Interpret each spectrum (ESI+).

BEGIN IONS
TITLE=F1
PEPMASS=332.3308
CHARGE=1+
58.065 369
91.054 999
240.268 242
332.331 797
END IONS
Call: [M]+ of C23H42N: Benzyl-dimethyl-tetradecylammonium, CCCCCCCCCCCCCC[N+](C)(C)Cc1ccccc1, or an isomer much like it. Likely class: Benzene and substituted derivatives. (p = 0.97). RT = 4.1 min Collision energy 50.
Ranked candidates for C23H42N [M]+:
Benzyl-dimethyl-tetradecylammonium, CCCCCCCCCCCCCC[N+](C)(C)Cc1ccccc1 (0.97)
none of these (0.03)
Assigned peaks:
58.065 C3H8N+
91.054 C7H7+
240.268 C16H34N+
332.331 precursor

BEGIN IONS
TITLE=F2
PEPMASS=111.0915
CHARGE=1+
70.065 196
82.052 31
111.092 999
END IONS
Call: Ion formula C6H11N2+; adduct and structure open. (p = 1.00). RT = 4.1 min Collision energy 50.
Assigned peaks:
70.065 C4H8N+
111.092 precursor

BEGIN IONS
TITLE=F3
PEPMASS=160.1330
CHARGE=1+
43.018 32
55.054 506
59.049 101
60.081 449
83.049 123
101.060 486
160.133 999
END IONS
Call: Ion formula C8H18NO2+; adduct and structure open. (p = 1.00). RT = 4.1 min Collision energy 50.
Assigned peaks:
43.018 C2H3O+
55.054 C4H7+
59.049 C3H7O+
60.081 C3H10N+
83.049 C5H7O+
101.060 C5H9O2+
160.133 precursor

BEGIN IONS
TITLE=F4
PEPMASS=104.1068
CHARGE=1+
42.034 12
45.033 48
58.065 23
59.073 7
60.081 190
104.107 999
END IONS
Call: Choline, C[N+](C)(C)CCO; C5H14NO, [M]+. No standard was run. Likely class: Organonitrogen compounds. (p = 0.95). RT = 4.1 min Collision energy 50.
Ranked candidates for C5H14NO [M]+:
Choline, C[N+](C)(C)CCO (0.95)
none of these (0.05)
Assigned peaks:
42.034 C2H4N+
45.033 C2H5O+
58.065 C3H8N+ dimethyliminium
60.081 C3H10N+ protonated trimethylamine
104.107 precursor

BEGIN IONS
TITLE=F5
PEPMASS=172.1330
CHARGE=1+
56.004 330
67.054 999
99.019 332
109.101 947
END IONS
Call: Ion formula C9H18NO2+; adduct and structure open. (p = 0.99). RT = 4.1 min Collision energy 50.
Assigned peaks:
67.054 C5H7+
109.101 C8H13+

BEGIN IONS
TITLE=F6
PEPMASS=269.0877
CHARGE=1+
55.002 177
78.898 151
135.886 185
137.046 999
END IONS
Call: Ion formula C10H13N4O5+; adduct and structure open. (p = 0.95). RT = 4.1 min Collision energy 50.
Ranked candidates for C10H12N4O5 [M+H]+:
Inosine, O=c1nc[nH]c2c1ncn2C1OC(CO)C(O)C1O (0.37)
Allopurinol riboside, OCC1OC(n2ncc3c(O)ncnc32)C(O)C1O (0.08)
none of these (0.55)
Assigned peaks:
137.046 C5H5N4O+

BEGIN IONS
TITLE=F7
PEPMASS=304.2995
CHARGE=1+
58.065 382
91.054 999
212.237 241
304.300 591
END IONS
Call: Ion formula C21H38N+; adduct and structure open. Likely class: Benzene and substituted derivatives. (p = 1.00). RT = 4.1 min Collision energy 50.
Assigned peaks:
58.065 C3H8N+
91.054 C7H7+
212.237 C14H30N+
304.300 precursor

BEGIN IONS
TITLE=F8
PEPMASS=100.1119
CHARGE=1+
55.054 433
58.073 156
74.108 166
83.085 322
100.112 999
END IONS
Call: Ion formula C6H14N+; adduct and structure open. Likely class: Organonitrogen compounds. (p = 1.00). RT = 4.1 min Collision energy 50.
Assigned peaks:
55.054 C4H7+
83.085 C6H11+
100.112 precursor

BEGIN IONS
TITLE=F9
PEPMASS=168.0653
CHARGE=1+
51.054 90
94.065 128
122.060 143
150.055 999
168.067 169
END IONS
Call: C8H10NO3+; most likely C8H9NO3 as [M+H]+. No structure assigned. (p = 0.99). RT = 4.1 min Collision energy 50.
Ranked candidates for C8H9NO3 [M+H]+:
Pyridoxal, Cc1ncc(CO)c(C=O)c1O (0.07)
4-Methyl-3-hydroxyanthranilic acid, Cc1ccc(C(=O)O)c(N)c1O (0.04)
none of these (0.89)
Assigned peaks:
94.065 C6H8N+
122.060 C7H8NO+
150.055 C8H8NO2+
168.067 precursor

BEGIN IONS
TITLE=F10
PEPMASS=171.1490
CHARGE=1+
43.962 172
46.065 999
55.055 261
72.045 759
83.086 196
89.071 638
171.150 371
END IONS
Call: 3-Cyclohexyl-1,1-dimethylurea, CN(C)C(=O)NC1CCCCC1; C9H18N2O, [M+H]+. No standard was run. Likely class: Organic carbonic acids and derivatives. (p = 0.92). RT = 4.1 min Collision energy 50.
Ranked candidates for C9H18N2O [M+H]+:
3-Cyclohexyl-1,1-dimethylurea, CN(C)C(=O)NC1CCCCC1 (0.92)
none of these (0.08)
Assigned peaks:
46.065 C2H8N+
55.055 C4H7+
72.045 C3H6NO+
83.086 C6H11+ (piece *C1CCCCC1)
89.071 C3H9N2O+
171.150 precursor

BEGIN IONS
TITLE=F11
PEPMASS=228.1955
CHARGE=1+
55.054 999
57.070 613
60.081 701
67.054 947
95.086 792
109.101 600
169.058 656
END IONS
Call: Ion formula C13H26NO2+; adduct and structure open. (p = 1.00). RT = 4.1 min Collision energy 50.
Assigned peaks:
55.054 C4H7+
57.070 C4H9+
60.081 C3H10N+
67.054 C5H7+
95.086 C7H11+
109.101 C8H13+

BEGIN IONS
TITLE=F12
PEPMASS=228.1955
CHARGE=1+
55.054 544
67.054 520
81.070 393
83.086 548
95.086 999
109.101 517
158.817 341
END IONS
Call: Ion formula C13H26NO2+; adduct and structure open. (p = 1.00). RT = 4.1 min Collision energy 50.
Assigned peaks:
55.054 C4H7+
67.054 C5H7+
81.070 C6H9+
83.086 C6H11+
95.086 C7H11+
109.101 C8H13+

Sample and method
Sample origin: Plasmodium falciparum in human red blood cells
Acquired on: Thermo Orbitrap Exploris 240
Strain: PfD7-GFP
Health: infected
Time: 8 h
Dose: 41 µM
Material: red blood cells
Sample: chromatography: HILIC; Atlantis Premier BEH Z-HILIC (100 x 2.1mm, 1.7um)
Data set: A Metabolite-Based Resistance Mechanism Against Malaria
